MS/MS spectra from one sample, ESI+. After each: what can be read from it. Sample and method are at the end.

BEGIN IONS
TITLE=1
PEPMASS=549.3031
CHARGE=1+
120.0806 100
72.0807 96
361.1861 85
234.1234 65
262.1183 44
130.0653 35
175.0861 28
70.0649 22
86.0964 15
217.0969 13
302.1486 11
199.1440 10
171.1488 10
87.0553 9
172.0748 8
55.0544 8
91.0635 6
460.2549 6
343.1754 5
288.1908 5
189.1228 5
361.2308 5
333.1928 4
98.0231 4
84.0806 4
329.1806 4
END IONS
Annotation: Ion C26H41N6O7+, likely [M+H]+ of C26H40N6O7; structure open. Elutes at 4.1 min.
Annotated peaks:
m/z 55.0544 C4H7+
m/z 70.0649 C4H8N+
m/z 72.0807 C4H10N+
m/z 84.0806 C5H10N+
m/z 86.0964 C5H12N+
m/z 87.0553 C3H7N2O+
m/z 98.0231 C4H4NO2+
m/z 120.0806 C8H10N+
m/z 130.0653 C9H8N+
m/z 171.1488 C9H19N2O+
m/z 172.0748 C11H10NO+
m/z 175.0861 C10H11N2O+
m/z 189.1228 C8H17N2O3+
m/z 199.1440 C10H19N2O2+
m/z 217.0969 C12H13N2O2+
m/z 234.1234 C12H16N3O2+
m/z 262.1183 C13H16N3O3+
m/z 288.1908 C13H26N3O4+
m/z 329.1806 C14H25N4O5+
m/z 361.1861 C18H25N4O4+ loss of C8H16N2O3
m/z 460.2549 C23H34N5O5+ loss of C3H7NO2
Chance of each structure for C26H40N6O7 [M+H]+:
CC(NC(=O)C(NC(=O)C(NC(=O)C(Cc1ccccc1)NC(=O)C(N)CC(N)=O)C(C)C)C(C)C)C(=O)O (in silico): 20%
CC(C)CC(NC(=O)C(NC(=O)C(Cc1ccccc1)NC(=O)C(N)CC(N)=O)C(C)C)C(=O)NCC(=O)O (in silico): 3%
none of these: 77%

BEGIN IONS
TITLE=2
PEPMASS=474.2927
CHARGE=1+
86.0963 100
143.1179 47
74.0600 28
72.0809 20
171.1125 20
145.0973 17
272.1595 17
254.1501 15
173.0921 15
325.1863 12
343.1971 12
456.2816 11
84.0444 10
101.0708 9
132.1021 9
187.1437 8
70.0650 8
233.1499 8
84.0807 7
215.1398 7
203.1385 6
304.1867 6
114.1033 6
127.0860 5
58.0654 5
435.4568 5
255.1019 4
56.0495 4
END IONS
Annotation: Ion C21H40N5O7+, likely [M+H]+ of C21H39N5O7; structure open. Elutes at 4.1 min.
Annotated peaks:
m/z 56.0495 C3H6N+
m/z 58.0654 C3H8N+
m/z 70.0650 C4H8N+
m/z 72.0809 C4H10N+
m/z 74.0600 C3H8NO+
m/z 84.0444 C4H6NO+
m/z 84.0807 C5H10N+
m/z 86.0963 C5H12N+
m/z 101.0708 C4H9N2O+
m/z 114.1033 C5H12N3+
m/z 127.0860 C6H11N2O+
m/z 132.1021 C6H14NO2+
m/z 143.1179 C7H15N2O+
m/z 145.0973 C6H13N2O2+
m/z 171.1125 C8H15N2O2+
m/z 173.0921 C7H13N2O3+
m/z 187.1437 C9H19N2O2+
m/z 203.1385 C9H19N2O3+
m/z 233.1499 C10H21N2O4+
m/z 254.1501 C12H20N3O3+
m/z 255.1019 C16H15O3+
m/z 272.1595 C12H22N3O4+
m/z 304.1867 C13H26N3O5+ loss of C8H14N2O2
m/z 325.1863 C15H25N4O4+ loss of C6H15NO3
m/z 343.1971 C15H27N4O5+ loss of C6H13NO2
m/z 456.2816 C21H38N5O6+ loss of H2O

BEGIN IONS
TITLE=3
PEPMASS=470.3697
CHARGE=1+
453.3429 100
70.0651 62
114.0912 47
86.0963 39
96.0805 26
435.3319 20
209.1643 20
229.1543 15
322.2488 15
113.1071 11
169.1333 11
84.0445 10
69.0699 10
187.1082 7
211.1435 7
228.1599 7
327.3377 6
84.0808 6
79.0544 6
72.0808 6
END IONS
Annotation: Ion formula probably C24H48N5O4+. Elutes at 4.1 min.
Annotated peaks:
m/z 69.0699 C5H9+
m/z 70.0651 C4H8N+
m/z 72.0808 C4H10N+
m/z 79.0544 C6H7+
m/z 84.0445 C4H6NO+
m/z 84.0808 C5H10N+
m/z 86.0963 C5H12N+
m/z 96.0805 C6H10N+
m/z 113.1071 C6H13N2+
m/z 114.0912 C6H12NO+
m/z 169.1333 C9H17N2O+
m/z 187.1082 C8H15N2O3+
m/z 209.1643 C12H21N2O+
m/z 211.1435 C11H19N2O2+
m/z 228.1599 C12H22NO3+
m/z 229.1543 C11H21N2O3+
m/z 322.2488 C18H32N3O2+ loss of C6H16N2O2
m/z 327.3377 C20H43N2O+ loss of C4H5N3O3
m/z 435.3319 C24H43N4O3+ loss of H2O + NH3
m/z 453.3429 C24H45N4O4+ loss of NH3
Chance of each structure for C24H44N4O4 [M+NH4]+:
O=C1CCCCCNC(=O)CCCCCNC(=O)CCCCCNC(=O)CCCCCN1: 33%
none of these: 67%

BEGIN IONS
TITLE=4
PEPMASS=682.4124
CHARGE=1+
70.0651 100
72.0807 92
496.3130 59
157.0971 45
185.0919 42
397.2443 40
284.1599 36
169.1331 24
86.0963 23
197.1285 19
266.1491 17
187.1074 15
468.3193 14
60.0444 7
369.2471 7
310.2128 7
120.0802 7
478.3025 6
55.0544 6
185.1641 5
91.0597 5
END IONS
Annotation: Ion C32H56N7O9+, likely [M+H]+ of C32H55N7O9; structure open. Likely class: Polypeptides. Elutes at 4.2 min.
Annotated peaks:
m/z 55.0544 C4H7+
m/z 60.0444 C2H6NO+
m/z 70.0651 C4H8N+
m/z 72.0807 C4H10N+
m/z 86.0963 C5H12N+
m/z 120.0802 C8H10N+
m/z 157.0971 C7H13N2O2+
m/z 169.1331 C9H17N2O+
m/z 185.0919 C8H13N2O3+
m/z 185.1641 C10H21N2O+
m/z 187.1074 C8H15N2O3+
m/z 197.1285 C10H17N2O2+
m/z 266.1491 C13H20N3O3+
m/z 284.1599 C13H22N3O4+
m/z 310.2128 C16H28N3O3+
m/z 369.2471 C17H37O8+
m/z 397.2443 C19H33N4O5+
m/z 478.3025 C24H40N5O5+
m/z 496.3130 C24H42N5O6+ loss of C8H14N2O3

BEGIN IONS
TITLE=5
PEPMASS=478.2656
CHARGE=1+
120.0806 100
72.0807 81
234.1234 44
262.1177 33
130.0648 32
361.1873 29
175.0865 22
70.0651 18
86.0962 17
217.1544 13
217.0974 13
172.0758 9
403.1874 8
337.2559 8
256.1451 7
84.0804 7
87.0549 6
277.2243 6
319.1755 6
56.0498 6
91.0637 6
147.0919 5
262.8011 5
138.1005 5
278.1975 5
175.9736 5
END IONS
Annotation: Ion C23H36N5O6+, likely [M+H]+ of C23H35N5O6; structure open. Elutes at 4.2 min.
Annotated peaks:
m/z 56.0498 C3H6N+
m/z 70.0651 C4H8N+
m/z 72.0807 C4H10N+
m/z 84.0804 C5H10N+
m/z 86.0962 C5H12N+
m/z 87.0549 C3H7N2O+
m/z 120.0806 C8H10N+
m/z 130.0648 C9H8N+
m/z 147.0919 C9H11N2+
m/z 172.0758 C11H10NO+
m/z 175.0865 C10H11N2O+
m/z 217.0974 C12H13N2O2+
m/z 217.1544 C10H21N2O3+
m/z 234.1234 C12H16N3O2+
m/z 262.1177 C13H16N3O3+
m/z 278.1975 C14H24N5O+
m/z 319.1755 C16H23N4O3+ loss of C7H13NO3
m/z 361.1873 C18H25N4O4+ loss of C5H11NO2
Chance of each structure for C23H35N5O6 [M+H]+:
CC(C)C(NC(=O)C(NC(=O)C(Cc1ccccc1)NC(=O)C(N)CC(N)=O)C(C)C)C(=O)O (in silico): 22%
none of these: 78%

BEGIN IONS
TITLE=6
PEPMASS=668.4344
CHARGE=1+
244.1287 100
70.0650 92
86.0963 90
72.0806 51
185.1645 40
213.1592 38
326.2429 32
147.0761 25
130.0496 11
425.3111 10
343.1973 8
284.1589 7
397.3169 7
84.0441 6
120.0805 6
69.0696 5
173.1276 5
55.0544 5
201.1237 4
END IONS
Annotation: Ion C32H58N7O8+, likely [M+H]+ of C32H57N7O8; structure open. Elutes at 4.2 min.
Annotated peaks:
m/z 55.0544 C4H7+
m/z 69.0696 C5H9+
m/z 70.0650 C4H8N+
m/z 72.0806 C4H10N+
m/z 84.0441 C4H6NO+
m/z 86.0963 C5H12N+
m/z 120.0805 C8H10N+
m/z 130.0496 C5H8NO3+
m/z 147.0761 C5H11N2O3+
m/z 173.1276 C8H17N2O2+
m/z 185.1645 C10H21N2O+
m/z 201.1237 C9H17N2O3+
m/z 213.1592 C11H21N2O2+
m/z 244.1287 C10H18N3O4+
m/z 326.2429 C17H32N3O3+
m/z 343.1973 C15H27N4O5+
m/z 397.3169 C21H41N4O3+

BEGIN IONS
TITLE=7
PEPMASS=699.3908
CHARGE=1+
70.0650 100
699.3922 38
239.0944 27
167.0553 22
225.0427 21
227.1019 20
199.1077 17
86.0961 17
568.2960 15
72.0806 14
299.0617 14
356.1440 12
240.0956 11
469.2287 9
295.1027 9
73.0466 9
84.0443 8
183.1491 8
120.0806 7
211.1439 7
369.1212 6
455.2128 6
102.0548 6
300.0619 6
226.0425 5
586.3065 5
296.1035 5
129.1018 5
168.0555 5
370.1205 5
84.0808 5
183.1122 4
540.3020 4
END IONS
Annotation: Ion C32H55N6O11+, likely [M+H]+ of C32H54N6O11; structure open. Elutes at 4.2 min.
Annotated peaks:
m/z 70.0650 C4H8N+
m/z 72.0806 C4H10N+
m/z 84.0443 C4H6NO+
m/z 84.0808 C5H10N+
m/z 86.0961 C5H12N+
m/z 102.0548 C4H8NO2+
m/z 120.0806 C8H10N+
m/z 129.1018 C6H13N2O+
m/z 168.0555 C10H6N3+
m/z 183.1122 C9H15N2O2+
m/z 183.1491 C10H19N2O+
m/z 199.1077 C9H15N2O3+
m/z 211.1439 C11H19N2O2+
m/z 225.0427 C13H7NO3+•
m/z 227.1019 C10H15N2O4+
m/z 239.0944 C15H13NO2+•
m/z 296.1035 C16H14N3O3+
m/z 299.0617 C10H11N4O7+
m/z 300.0619 C14H10N3O5+
m/z 370.1205 C10H20N5O10+
m/z 455.2128 C20H31N4O8+
m/z 469.2287 C21H33N4O8+
m/z 540.3020 C25H42N5O8+ loss of C7H13NO3
m/z 568.2960 C26H42N5O9+ loss of C6H13NO2
m/z 586.3065 C26H44N5O10+ loss of C6H11NO
m/z 699.3922 C32H55N6O11+ (precursor)

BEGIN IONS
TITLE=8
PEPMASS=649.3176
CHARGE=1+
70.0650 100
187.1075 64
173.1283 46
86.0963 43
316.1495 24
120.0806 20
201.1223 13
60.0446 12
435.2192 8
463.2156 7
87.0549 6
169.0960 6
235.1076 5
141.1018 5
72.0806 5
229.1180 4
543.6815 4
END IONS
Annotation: Ion C30H45N6O10+, likely [M+H]+ of C30H44N6O10; structure open. Elutes at 4.2 min.
Annotated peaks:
m/z 60.0446 C2H6NO+
m/z 70.0650 C4H8N+
m/z 72.0806 C4H10N+
m/z 86.0963 C5H12N+
m/z 87.0549 C3H7N2O+
m/z 120.0806 C8H10N+
m/z 141.1018 C7H13N2O+
m/z 173.1283 C8H17N2O2+
m/z 187.1075 C8H15N2O3+
m/z 201.1223 C9H17N2O3+
m/z 229.1180 C10H17N2O4+
m/z 235.1076 C12H15N2O3+
m/z 316.1495 C13H22N3O6+
m/z 435.2192 C16H31N6O8+
Chance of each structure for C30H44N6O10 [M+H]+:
CC(C)CC(NC(=O)C(N)CO)C(=O)NC(CC(=O)O)C(=O)NC(Cc1ccccc1)C(=O)N1CCCC1C(=O)NC(C)C(=O)O (in silico): 17%
none of these: 83%

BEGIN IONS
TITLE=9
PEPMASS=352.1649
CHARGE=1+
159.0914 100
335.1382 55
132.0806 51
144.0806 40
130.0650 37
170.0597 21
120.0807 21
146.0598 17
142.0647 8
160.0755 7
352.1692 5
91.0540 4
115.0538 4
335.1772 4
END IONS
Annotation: Level 2: Trp-Phe | C20H21N3O3 | [M+H]+ | c1(CC(N)C(=O)NC(Cc2ccccc2)C(=O)O)c[nH]c2ccccc12. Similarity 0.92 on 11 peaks. Elutes at 4.3 min.
Annotated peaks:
m/z 91.0540 C7H7+ benzyl/tropylium
m/z 120.0807 C8H10N+ phenylalanine immonium
m/z 130.0650 C9H8N+ indolylmethyl (quinolinium)
m/z 132.0806 C9H10N+ (piece *Cc1c[nH]c2ccccc12)
m/z 142.0647 C10H8N+
m/z 144.0806 C10H10N+
m/z 146.0598 C9H8NO+
m/z 159.0914 C10H11N2+ tryptophan immonium
m/z 160.0755 C10H10NO+ loss of C10H12N2O2
m/z 170.0597 C11H8NO+ loss of C9H14N2O2
m/z 335.1382 C20H19N2O3+ loss of NH3
m/z 352.1692 C20H22N3O3+ (precursor)

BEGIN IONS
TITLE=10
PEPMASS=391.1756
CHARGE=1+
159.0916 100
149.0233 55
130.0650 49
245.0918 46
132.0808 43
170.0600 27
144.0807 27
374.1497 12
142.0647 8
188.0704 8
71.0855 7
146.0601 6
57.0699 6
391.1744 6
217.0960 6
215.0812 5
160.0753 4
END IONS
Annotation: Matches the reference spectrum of H-trp-trp-oh. Formula C22H22N4O3, ion [M+H]+, structure NC(Cc1c[nH]c2ccccc12)C(=O)NC(Cc1c[nH]c2ccccc12)C(=O)O. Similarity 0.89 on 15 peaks. Elutes at 4.3 min.
Annotated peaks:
m/z 57.0699 C4H9+
m/z 71.0855 C5H11+
m/z 130.0650 C9H8N+ indolylmethyl (quinolinium)
m/z 132.0808 C9H10N+ (piece *Cc1c[nH]c2ccccc12)
m/z 144.0807 C10H10N+
m/z 149.0233 C8H5O3+
m/z 159.0916 C10H11N2+ tryptophan immonium
m/z 170.0600 C11H8NO+
m/z 188.0704 C11H10NO2+ (piece *C(Cc1c[nH]c2ccccc12)C(=O)O)
m/z 215.0812 C12H11N2O2+ loss of C10H12N2O
m/z 217.0960 C12H13N2O2+ loss of C10H10N2O
m/z 245.0918 C13H13N2O3+ loss of C9H10N2
m/z 374.1497 C22H20N3O3+ loss of NH3
m/z 391.1744 C22H23N4O3+ (precursor)

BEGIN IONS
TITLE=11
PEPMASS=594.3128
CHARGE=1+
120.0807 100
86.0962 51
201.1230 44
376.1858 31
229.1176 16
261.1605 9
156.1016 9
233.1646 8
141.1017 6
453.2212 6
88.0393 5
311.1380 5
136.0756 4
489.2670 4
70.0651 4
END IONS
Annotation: Ion C28H44N5O9+, likely [M+H]+ of C28H43N5O9; structure open. Elutes at 4.4 min.
Annotated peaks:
m/z 70.0651 C4H8N+
m/z 86.0962 C5H12N+
m/z 88.0393 C3H6NO2+
m/z 120.0807 C8H10N+
m/z 136.0756 C8H10NO+
m/z 141.1017 C7H13N2O+
m/z 156.1016 C8H14NO2+
m/z 201.1230 C9H17N2O3+
m/z 229.1176 C10H17N2O4+
m/z 233.1646 C14H21N2O+
m/z 311.1380 C18H19N2O3+
m/z 376.1858 C19H26N3O5+

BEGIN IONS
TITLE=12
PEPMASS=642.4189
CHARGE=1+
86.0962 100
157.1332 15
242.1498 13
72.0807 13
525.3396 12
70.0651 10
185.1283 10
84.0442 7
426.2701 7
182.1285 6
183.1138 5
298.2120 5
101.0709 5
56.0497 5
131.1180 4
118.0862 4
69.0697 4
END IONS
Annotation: Ion C30H56N7O8+, likely [M+H]+ of C30H55N7O8; structure open. Elutes at 4.5 min.
Annotated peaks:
m/z 56.0497 C3H6N+
m/z 69.0697 C5H9+
m/z 70.0651 C4H8N+
m/z 72.0807 C4H10N+
m/z 84.0442 C4H6NO+
m/z 86.0962 C5H12N+
m/z 101.0709 C4H9N2O+
m/z 118.0862 C5H12NO2+
m/z 131.1180 C6H15N2O+
m/z 157.1332 C8H17N2O+
m/z 182.1285 C9H16N3O+
m/z 185.1283 C9H17N2O2+
m/z 242.1498 C11H20N3O3+
m/z 298.2120 C15H28N3O3+
m/z 426.2701 C20H36N5O5+
m/z 525.3396 C25H45N6O6+ loss of C5H11NO2

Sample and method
Organism: Mus musculus
Instrument: Q Exactive
Study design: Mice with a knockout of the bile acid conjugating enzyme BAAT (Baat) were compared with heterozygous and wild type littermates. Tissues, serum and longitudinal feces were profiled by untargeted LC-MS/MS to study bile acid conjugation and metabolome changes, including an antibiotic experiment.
Extract: 70% methanol
Genotype: heterozygous Baat knockout
Material: feces
Study: BAAT knockout mouse metabolome
